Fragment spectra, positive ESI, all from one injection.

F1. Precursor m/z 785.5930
strong (>30%): 357.279 [C24H37O2+]
medium (5-30%): 81.070 [C6H9+] 95.086 [C7H11+] 107.086 [C8H11+] 121.101 135.117 147.117 [C11H15+] 149.133 [C11H17+] 161.133 [C12H17+] 175.148 [C13H19+] 195.138 [C12H19O2+] 215.180 [C16H23+] 221.154 [C14H21O2+] 229.195 [C17H25+] 243.211 [C18H27+] 321.258 [C24H33+] 339.269 [C24H35O+] 358.283
Ion formula C48H81O8+; adduct and structure open. Class: Steroids and steroid derivatives. RT 4.8 min.
Chance of each structure for C24H40O4 [2M+H]+: Deoxycholic acid, CC(CCC(=O)O)C1CCC2C3CCC4CC(O)CCC4(C)C3CC(O)C12C, p=0.30; ChenoDeoxyCholic acid, CC(CCC(=O)O)C1CCC2C3C(O)CC4CC(O)CCC4(C)C3CCC12C, p=0.13; Hyodeoxycholic acid, CC(CCC(=O)O)C1CCC2C3CC(O)C4CC(O)CCC4(C)C3CCC12C, p=0.05; CC(CCC(=O)O)C1CCC2C3CCC4CC(O)CCC4(C)C3C(O)CC12C, p=0.04; 1beta,3alpha-Dihydroxy-5beta-cholan-24-oic Acid, CC(CCC(=O)O)C1CCC2C3CCC4CC(O)CC(O)C4(C)C3CCC12C, p=0.03; something else, p=0.45

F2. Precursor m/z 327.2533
strong (>30%): 67.055 [C5H7+] 69.070 [C5H9+] 81.070 [C6H9+] 93.070 [C7H9+] 95.086 [C7H11+] 107.086 [C8H11+] 109.101 [C8H13+] 121.101 133.101 135.117 151.112 [C10H15O+] 293.211 [C18H29O3+ (CH6O lost)]
medium (5-30%): 79.054 [C6H7+] 83.086 [C6H11+] 105.070 [C8H9+] 119.086 [C9H11+] 173.133 [C13H17+] 275.201 [C18H27O2+ (CH8O2 lost)]
Likely formula C19H34O4 ([M+H]+, ion C19H35O4+). Class: Fatty Acyls. RT 5.1 min.

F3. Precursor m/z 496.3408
strong (>30%): 104.107 [C5H14NO+] 184.074 [C5H15NO4P+]
medium (5-30%): 60.081 [C3H10N+] 86.097 [C5H12N+] 95.086 [C7H11+] 125.000 [C2H6O4P+] 185.077 299.258 [C18H35O3+]
weak (<5%): 57.070 69.070 81.070 83.086 97.101 105.111 109.101 300.262 325.274 [C20H37O3+] 496.341 [C24H51NO7P+ (precursor)]
[M+H]+ of LPC 16:0, C24H50NO7P (rule-based lipid annotation). RT 5.2 min.

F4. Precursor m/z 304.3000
strong (>30%): 91.054 [C7H7+] 304.300 [C21H38N+ (precursor)]
medium (5-30%): 58.066 [C3H8N+] 212.237 [C14H30N+ (C7H8 lost)]
weak (<5%): 57.034 75.044 90.977 92.058 213.241
[M]+ of C21H38N: Benzododecinium, CCCCCCCCCCCC[N+](C)(C)Cc1ccccc1, or an isomer much like it. Class: Benzene and substituted derivatives. RT 5.0 min.
Chance of each structure for C21H38N [M]+: Benzododecinium, CCCCCCCCCCCC[N+](C)(C)Cc1ccccc1, p=0.95; something else, p=0.05

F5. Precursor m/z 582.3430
strong (>30%): 146.060 [C9H8NO+] 174.055 [C10H8NO2+] 192.066 [C10H10NO3+]
medium (5-30%): 147.064 193.069 355.264 [C24H35O2+]
weak (<5%): 175.058 356.267
Likely formula C34H47NO7 ([M+H]+, ion C34H48NO7+). Class: Steroids and steroid derivatives. RT 4.9 min.
Chance of each structure for C34H47NO7 [M+H]+: CC(CCC(=O)O)C1CCC2C3C(O)CC4CC(OC(=O)CC5C(=O)Nc6ccccc65)CCC4(C)C3CC(O)C12C (in silico), p=0.17; something else, p=0.83

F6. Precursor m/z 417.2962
strong (>30%): 106.050 [C3H8NO3+] 145.061 [C5H9N2O3+] 151.076 [C9H11O2+] 191.107 [C12H15O2+]
medium (5-30%): 60.045 [C2H6NO+] 81.070 [C6H9+] 95.086 [C7H11+] 116.034 [C4H6NO3+] 121.101 152.079 177.091 [C11H13O2+] 192.110 205.123 [C13H17O2+] 237.222 [C16H29O+] 266.248 [C17H32NO+] 284.259 [C17H34NO2+] 312.254 [C18H34NO3+] 399.286 [C21H39N2O5+ (H2O lost)]
Likely formula C21H40N2O6 ([M+H]+, ion C21H41N2O6+). RT 4.9 min.
Chance of each structure for C21H40N2O6 [M+H]+: CCCCCCCCCCCCCC(O)CC(=O)NCC(=O)NC(CO)C(=O)O (in silico), p=0.13; CC(C)CCCCCCCCCCC(O)CC(=O)NCC(=O)NC(CO)C(=O)O (in silico), p=0.06; something else, p=0.81

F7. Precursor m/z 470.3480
strong (>30%): 85.029 [C4H5O2+]
medium (5-30%): 59.050 [C3H7O+] 60.081 [C3H10N+] 67.055 [C5H7+] 69.070 [C5H9+] 81.070 [C6H9+] 83.086 [C6H11+] 93.070 [C7H9+] 95.086 [C7H11+] 97.101 [C7H13+] 107.086 [C8H11+] 109.101 [C8H13+] 119.086 [C9H11+] 121.101 133.102 135.117 277.216 [C18H29O2+] 470.348 [C26H48NO6+ (precursor)]
[M+H]+ of CAR 19:2;O2, C26H47NO6 (rule-based lipid annotation). Only the carbons, unsaturation and extra oxygens of the chain are known. RT 4.7 min.

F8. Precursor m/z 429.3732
strong (>30%): 149.096 [C10H13O+] 175.112 [C12H15O+] 189.128 [C13H17O+]
medium (5-30%): 69.070 [C5H9+] 81.070 [C6H9+] 83.086 [C6H11+] 95.086 [C7H11+] 106.050 109.101 [C8H13+] 135.081 [C9H11O+] 145.061 150.059 150.100 161.096 [C11H13O+] 165.091 [C10H13O2+] 176.115 190.131 203.143 [C14H19O+]
Ion formula C29H49O2+; adduct and structure open. Class: Prenol lipids. RT 5.1 min.

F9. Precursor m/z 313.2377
strong (>30%): 55.055 [C4H7+] 57.070 [C4H9+] 67.055 [C5H7+] 69.070 [C5H9+] 81.070 [C6H9+] 83.086 [C6H11+] 93.070 [C7H9+] 95.086 [C7H11+] 97.101 [C7H13+] 107.086 [C8H11+] 109.101 [C8H13+] 111.117 [C8H15+] 121.101 133.101 135.117 149.060 [C9H9O2+] 149.133 [C11H17+] 263.237
Ion formula C18H33O4+; adduct and structure open. RT 5.0 min.
Chance of each structure for C18H32O4 [M+H]+: dimethyl hexadec-2-enedioate, COC(=O)C=CCCCCCCCCCCCCC(=O)OC, p=0.26; something else, p=0.74

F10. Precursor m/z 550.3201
strong (>30%): 126.022 [C2H8NO3S+] 151.076 [C9H11O2+] 191.107 [C12H15O2+] 205.123 [C13H17O2+]
medium (5-30%): 59.050 [C3H7O+] 81.070 [C6H9+] 85.029 [C4H5O2+] 93.070 [C7H9+] 95.086 [C7H11+] 109.101 [C8H13+] 119.086 [C9H11+] 121.101 123.117 [C9H15+] 149.133 [C11H17+] 152.079 177.091 [C11H13O2+] 192.110 206.126
Likely formula C30H47NO6S ([M+H]+, ion C30H48NO6S+). RT 5.1 min.

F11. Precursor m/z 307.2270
strong (>30%): 67.055 [C5H7+] 69.070 [C5H9+] 81.070 [C6H9+] 93.070 [C7H9+] 95.086 [C7H11+] 105.070 [C8H9+] 107.086 [C8H11+] 109.101 [C8H13+] 119.086 [C9H11+] 121.101 133.101 135.117 147.117 [C11H15+] 149.096 [C10H13O+] 192.138 275.201 [C18H27O2+ (CH4O lost)] 289.216 [C19H29O2+ (H2O lost)] 307.227 [C19H31O3+ (precursor)]
Ion formula C19H31O3+; adduct and structure open. RT 5.0 min.

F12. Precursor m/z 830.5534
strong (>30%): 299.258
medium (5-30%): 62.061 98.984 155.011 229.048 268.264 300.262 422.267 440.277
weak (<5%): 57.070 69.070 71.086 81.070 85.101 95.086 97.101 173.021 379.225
Not annotated. RT 4.8 min.

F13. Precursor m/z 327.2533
strong (>30%): 67.055 [C5H7+] 71.086 [C5H11+] 81.070 [C6H9+] 95.086 [C7H11+] 99.081 109.101 [C8H13+] 141.128 277.217 [C18H29O2+ (CH6O2 lost)] 295.227 [C18H31O3+ (CH4O lost)]
medium (5-30%): 83.086 [C6H11+] 93.070 [C7H9+] 97.101 [C7H13+] 107.086 [C8H11+] 121.101 133.101 135.117 169.122 [C10H17O2+] 296.231
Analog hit: FA 18:1;O methyl ester | [M+H-H2O]+ | delta +31.9898 | +O2. (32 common, 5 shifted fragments) Ion formula C19H35O4+. Most simply two more oxygens, position undetermined. The formula is firmer than the structure. RT 4.7 min.

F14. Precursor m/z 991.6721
strong (>30%): 104.107 [C5H14NO+] 184.074 [C5H15NO4P+]
medium (5-30%): 60.081 [C3H10N+] 86.097 [C5H12N+] 125.000 [C2H6O4P+] 496.340 [C24H51NO7P+]
weak (<5%): 105.110 185.077 478.329 497.343
Ion formula C48H101N2O14P2+; adduct and structure open. Class: Glycerophospholipids. RT 5.1 min.

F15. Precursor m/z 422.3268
strong (>30%): 85.029 [C4H5O2+]
medium (5-30%): 60.081 [C3H10N+] 69.070 [C5H9+] 83.086 [C6H11+]
weak (<5%): 55.055 67.055 81.070 [C6H9+] 95.086 [C7H11+] 97.101 107.086 109.101 121.101 144.102 149.096
Ion formula C25H44NO4+; adduct and structure open. Class: Fatty Acyls. RT 5.1 min.

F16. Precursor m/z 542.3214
strong (>30%): 86.097 [C5H12N+] 146.982 [C2H5NaO4P+]
medium (5-30%): 67.055 [C5H7+] 69.070 [C5H9+] 81.070 [C6H9+] 83.086 [C6H11+] 95.086 [C7H11+] 104.107 [C5H14NO+] 109.101 [C8H13+] 151.076 [C9H11O2+] 184.074 337.274 [C21H37O3+] 483.249 [C23H41NaO7P+ (C3H9N lost)]
weak (<5%): 55.055 93.070 107.086 121.101 231.033
Likely formula C26H50NO7P ([M+Na]+, ion C26H50NNaO7P+). Class: Glycerophospholipids. RT 4.9 min.

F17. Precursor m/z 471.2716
strong (>30%): 299.258 [C18H35O3+]
medium (5-30%): 57.070 [C4H9+] 69.070 [C5H9+] 71.086 [C5H11+] 81.070 [C6H9+] 83.086 [C6H11+] 85.101 [C6H13+] 95.086 [C7H11+] 97.101 [C7H13+] 109.101 [C8H13+] 155.011 [C3H8O5P+] 300.262
weak (<5%): 57.034 67.055 98.984 111.117 123.117 [C9H15+] 243.232
Lipid LPG 15:0 (C21H43O9P, [M+H]+); chains and positions are not fixed. RT 4.9 min.

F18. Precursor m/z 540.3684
strong (>30%): 104.107 [C5H14NO+] 120.081 [C8H10N+] 166.086 [C9H12NO2+]
medium (5-30%): 81.070 [C6H9+] 86.097 95.086 [C7H11+] 135.117 136.076 [C8H10NO+] 146.982 147.117 [C11H15+] 161.133 [C12H17+] 165.055 [C9H9O3+] 167.090 182.081 [C9H12NO3+] 215.180 [C16H23+] 321.258 [C24H33+] 339.269 [C24H35O+] 504.348 [C33H46NO3+ (2 H2O lost)]
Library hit: Phenylalanine conjugated chenodeoxycholic acid; C33H49NO5; [M+H]+; CC(CCC(=O)NC(Cc1ccccc1)C(=O)O)C1CCC2C3C(O)CC4CC(O)CCC4(C)C3CCC12C. Could also be Phe-DCA (CC(CCC(=O)NC(Cc1ccccc1)C(=O)O)C1CCC2C3CCC4CC(O)CCC4(C)C3CC(O)C12C). (Steroids and steroid derivatives). RT 5.0 min.

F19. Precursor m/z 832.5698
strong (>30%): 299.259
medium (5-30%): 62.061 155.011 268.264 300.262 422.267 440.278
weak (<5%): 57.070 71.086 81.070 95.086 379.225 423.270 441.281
Unassigned. RT 4.8 min.

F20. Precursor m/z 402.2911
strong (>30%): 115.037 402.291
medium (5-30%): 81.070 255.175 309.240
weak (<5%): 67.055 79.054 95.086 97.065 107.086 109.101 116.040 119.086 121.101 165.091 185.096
No confident match or formula. RT 5.0 min.

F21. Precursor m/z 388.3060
strong (>30%): 81.070 [C6H9+] 85.029 [C4H5O2+] 165.055 [C9H9O3+]
medium (5-30%): 62.061 [C2H8NO+] 67.055 [C5H7+] 86.032 93.070 [C7H9+] 95.086 [C7H11+] 107.086 [C8H11+] 109.101 [C8H13+] 121.101 123.044 [C7H7O2+] 133.101 149.096 [C10H13O+] 159.077 205.086 211.079 326.305 [C20H40NO2+ (CH2O3 lost)]
Lipid: CAR 14:0;O (C21H41NO5, [M+H]+). Only the carbons, unsaturation and extra oxygens of the chain are known. RT 5.0 min.

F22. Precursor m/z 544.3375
strong (>30%): 86.097 [C5H12N+] 146.982 [C2H5NaO4P+]
medium (5-30%): 69.070 [C5H9+] 81.070 [C6H9+] 83.086 [C6H11+] 95.086 [C7H11+] 97.101 [C7H13+] 121.101 339.290 [C21H39O3+] 485.264 [C23H43NaO7P+ (C3H9N lost)]
weak (<5%): 55.055 57.034 67.055 104.107 [C5H14NO+] 109.101 135.117 340.293 544.338 [C26H52NNaO7P+ (precursor)]
Lipid LPC 18:1 (C26H52NO7P, [M+Na]+); chains and positions are not fixed. RT 5.1 min.

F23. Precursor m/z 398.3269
strong (>30%): 85.029 [C4H5O2+] 398.327 [C23H44NO4+ (precursor)]
medium (5-30%): 60.081 [C3H10N+] 296.295 [C19H38NO+]
weak (<5%): 81.070 86.032 144.102 339.254
Lipid: CAR 16:1 (C23H43NO4, [M+H]+). RT 5.0 min.

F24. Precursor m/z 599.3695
strong (>30%): 146.060 [C9H8NO+] 174.055 [C10H8NO2+] 192.066 [C10H10NO3+]
medium (5-30%): 147.063 193.069 355.263 [C24H35O2+]
weak (<5%): 175.058 356.267
Likely formula C34H47NO7 ([M+NH4]+, ion C34H51N2O7+). Class: Steroids and steroid derivatives. RT 4.9 min.
Chance of each structure for C34H47NO7 [M+NH4]+: CC(CCC(=O)O)C1CCC2C3C(O)CC4CC(OC(=O)CC5C(=O)Nc6ccccc65)CCC4(C)C3CC(O)C12C (in silico), p=0.15; something else, p=0.85

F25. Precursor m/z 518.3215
strong (>30%): 104.107 [C5H14NO+]
medium (5-30%): 86.097 [C5H12N+] 146.982 [C2H5NaO4P+] 459.249 [C21H41NaO7P+ (C3H9N lost)]
weak (<5%): 105.110 184.074 313.274 [C19H37O3+] 460.252 518.322 [C24H50NNaO7P+ (precursor)]
C24H50NO7P, seen as [M+Na]+: LPC 16:0. (lysophosphatidylcholine). RT 5.1 min.

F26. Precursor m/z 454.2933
strong (>30%): 313.274 [C19H37O3+]
medium (5-30%): 57.034 [C3H5O+] 57.070 [C4H9+] 71.086 [C5H11+] 81.070 [C6H9+] 83.086 [C6H11+] 85.101 [C6H13+] 95.086 [C7H11+] 109.101 [C8H13+] 282.279 [C18H36NO+] 299.258 [C18H35O3+] 314.277
weak (<5%): 67.055 69.070 [C5H9+] 97.101 [C7H13+] 123.117 155.011 [C3H8O5P+] 257.248
Fragments are those of a lysophosphatidylethanolamine. Mass fits LPE 16:0, C21H44NO7P, as [M+H]+. RT 5.0 min.

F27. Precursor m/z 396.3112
strong (>30%): 85.029 [C4H5O2+] 396.311 [C23H42NO4+ (precursor)]
medium (5-30%): 60.081 [C3H10N+] 69.070 [C5H9+] 81.070 [C6H9+] 95.086 [C7H11+]
weak (<5%): 55.055 67.055 83.086 86.032 97.101 109.101 [C8H13+] 119.086 121.101 133.101 135.117 144.102 377.317
Ion formula C23H42NO4+; adduct and structure open. Class: Fatty Acyls. RT 4.7 min.

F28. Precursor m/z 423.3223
strong (>30%): 114.092 [C6H12NO+] 131.118 [C6H15N2O+] 149.096 [C10H13O+] 151.076 [C9H11O2+] 163.076 [C10H11O2+] 405.312 [C24H41N2O3+ (H2O lost)] 406.315
medium (5-30%): 69.070 [C5H9+] 70.066 [C4H8N+] 72.081 [C4H10N+] 95.086 [C7H11+] 107.086 [C8H11+] 109.101 [C8H13+] 121.101 175.112 [C12H15O+] 189.127 [C13H17O+] 257.190 275.201 [C18H27O2+]
Ion formula C24H43N2O4+; adduct and structure open. RT 4.7 min.

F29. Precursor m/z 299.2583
strong (>30%): 57.070 [C4H9+] 299.258 [C18H35O3+ (precursor)]
medium (5-30%): 57.034 [C3H5O+] 67.055 [C5H7+] 69.070 [C5H9+] 71.086 [C5H11+] 81.070 [C6H9+] 83.086 [C6H11+] 85.101 [C6H13+] 95.086 [C7H11+] 97.101 [C7H13+] 109.101 [C8H13+] 123.117 [C9H15+]
weak (<5%): 55.055 [C4H7+] 93.070 [C7H9+] 111.117 [C8H15+] 121.101 137.133 [C10H17+]
Ion formula C18H35O3+; adduct and structure open. Class: Glycerolipids. RT 4.9 min.

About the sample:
Species: Mus musculus
Instrument: Q Exactive
This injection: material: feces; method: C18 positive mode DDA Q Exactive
Title: Maternal Infant Mouse Antibiotics
